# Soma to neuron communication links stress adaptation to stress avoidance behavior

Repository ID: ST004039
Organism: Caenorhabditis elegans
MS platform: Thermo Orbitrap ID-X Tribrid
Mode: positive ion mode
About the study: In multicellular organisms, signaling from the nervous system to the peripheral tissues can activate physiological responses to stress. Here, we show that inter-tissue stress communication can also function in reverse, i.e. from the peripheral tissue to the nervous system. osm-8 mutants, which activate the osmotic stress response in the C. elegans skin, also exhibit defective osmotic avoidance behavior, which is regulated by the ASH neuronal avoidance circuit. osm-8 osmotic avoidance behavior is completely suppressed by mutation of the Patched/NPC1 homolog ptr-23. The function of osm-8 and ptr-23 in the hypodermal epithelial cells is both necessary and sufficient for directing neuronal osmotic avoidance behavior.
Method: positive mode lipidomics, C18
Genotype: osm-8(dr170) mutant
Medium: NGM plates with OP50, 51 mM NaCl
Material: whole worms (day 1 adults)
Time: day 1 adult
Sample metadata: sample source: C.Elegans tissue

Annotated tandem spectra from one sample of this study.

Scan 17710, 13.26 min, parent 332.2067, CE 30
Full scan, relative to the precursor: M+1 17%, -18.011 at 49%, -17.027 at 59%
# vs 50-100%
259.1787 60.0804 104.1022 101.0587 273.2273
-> Not annotated.

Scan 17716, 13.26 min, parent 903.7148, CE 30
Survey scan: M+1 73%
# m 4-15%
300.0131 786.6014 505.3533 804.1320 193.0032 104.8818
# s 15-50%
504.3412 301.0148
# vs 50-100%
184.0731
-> Unassigned.

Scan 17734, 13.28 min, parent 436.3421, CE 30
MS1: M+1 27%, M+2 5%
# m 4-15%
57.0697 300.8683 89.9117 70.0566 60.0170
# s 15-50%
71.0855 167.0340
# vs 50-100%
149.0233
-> Likely formula C26H42O4 ([M+NH4]+, ion C26H46NO4+). (p = 0.90).
Possible structures for C26H42O4 [M+NH4]+ (probability): Dinonyl phthalate, CCCCCCCCCOC(=O)c1ccccc1C(=O)OCCCCCCCCC, p=11% | Octyl decyl phthalate, CCCCCCCCCCOC(=O)c1ccccc1C(=O)OCCCCCCCC, p=5% | 1-O-heptyl 2-O-undecyl benzene-1,2-dicarboxylate, CCCCCCCCCCCOC(=O)c1ccccc1C(=O)OCCCCCCC, p=4% | bis(2-ethylheptyl) benzene-1,2-dicarboxylate, CCCCCC(CC)COC(=O)c1ccccc1C(=O)OCC(CC)CCCCC, p=3% | none of these, p=77%
Peaks: 57.0697 C4H9+ | 71.0855 C5H11+ | 149.0233 C8H5O3+ | 167.0340 C8H7O4+

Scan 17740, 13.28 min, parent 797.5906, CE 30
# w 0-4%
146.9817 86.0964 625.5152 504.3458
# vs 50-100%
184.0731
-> No annotation.

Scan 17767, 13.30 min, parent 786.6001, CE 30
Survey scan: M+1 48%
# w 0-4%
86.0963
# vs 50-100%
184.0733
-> The ion is C44H85NO8P+. (p = 1.00).
Peaks: 184.0733 C5H15NO4P+

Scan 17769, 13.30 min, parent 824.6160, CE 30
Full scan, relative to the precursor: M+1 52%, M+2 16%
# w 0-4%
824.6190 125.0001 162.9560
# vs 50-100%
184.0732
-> The ion is C47H87NO8P+. (p = 1.00).
Peaks: 184.0732 C5H15NO4P+ | 824.6190 precursor

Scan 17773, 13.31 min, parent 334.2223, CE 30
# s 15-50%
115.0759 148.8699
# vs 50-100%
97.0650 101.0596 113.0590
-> The ion is C16H32NO6+. (p = 0.96).
Peaks: 97.0650 C6H9O+ | 101.0596 C5H9O2+ | 113.0590 C6H9O2+ | 115.0759 C6H11O2+

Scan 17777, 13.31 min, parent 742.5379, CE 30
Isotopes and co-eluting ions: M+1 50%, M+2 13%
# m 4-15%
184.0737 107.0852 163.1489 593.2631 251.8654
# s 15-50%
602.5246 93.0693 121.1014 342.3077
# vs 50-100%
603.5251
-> Likely formula C41H76NO8P ([M+H]+, ion C41H77NO8P+). Class: Glycerophospholipids. (p = 0.91).
Peaks: 93.0693 C7H9+ | 107.0852 C8H11+ | 121.1014 C9H13+ | 184.0737 C5H15NO4P+ | 602.5246 C35H73NO4P+

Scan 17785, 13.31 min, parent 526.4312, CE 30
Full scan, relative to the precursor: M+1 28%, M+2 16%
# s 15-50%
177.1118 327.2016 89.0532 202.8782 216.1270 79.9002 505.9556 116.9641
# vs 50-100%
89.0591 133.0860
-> Likely formula C27H56O8 ([M+NH4]+, ion C27H60NO8+). (p = 0.94).
Possible structures for C27H56O8 [M+NH4]+ (probability): CCCCCCCCCCCCCOCCOCCOCCOCCOCCOCCOCCO, p=19% | CCCCCCCCCCCC(C)OCCOCCOCCOCCOCCOCCOCCO (in silico), p=10% | none of these, p=71%
Peaks: 327.2016 C14H31O8+

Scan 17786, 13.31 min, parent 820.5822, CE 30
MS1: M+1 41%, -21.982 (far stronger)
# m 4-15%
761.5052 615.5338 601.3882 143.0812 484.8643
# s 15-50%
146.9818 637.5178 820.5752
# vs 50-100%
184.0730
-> The ion is C45H84NNaO8P+. Another ion of the same compound would help confirm this. (p = 0.98).
Peaks: 146.9818 C2H5NaO4P+ | 615.5338 C40H71O4+ | 637.5178 C42H69O4+ | 820.5752 precursor

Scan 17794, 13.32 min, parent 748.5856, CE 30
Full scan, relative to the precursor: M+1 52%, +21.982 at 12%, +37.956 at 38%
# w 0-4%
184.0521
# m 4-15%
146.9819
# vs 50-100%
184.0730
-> Likely formula C41H82NO8P ([M+H]+, ion C41H83NO8P+). (p = 0.97).
Peaks: 184.0730 C5H15NO4P+

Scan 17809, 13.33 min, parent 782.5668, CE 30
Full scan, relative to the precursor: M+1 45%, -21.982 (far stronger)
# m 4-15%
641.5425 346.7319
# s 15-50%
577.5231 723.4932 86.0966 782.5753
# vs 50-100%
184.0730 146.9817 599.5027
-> The ion is C42H82NNaO8P+. (p = 0.97).
Peaks: 86.0966 C5H12N+ | 146.9817 C2H5NaO4P+ | 599.5027 C39H67O4+ | 723.4932 C39H73NaO8P+ loss of C3H9N
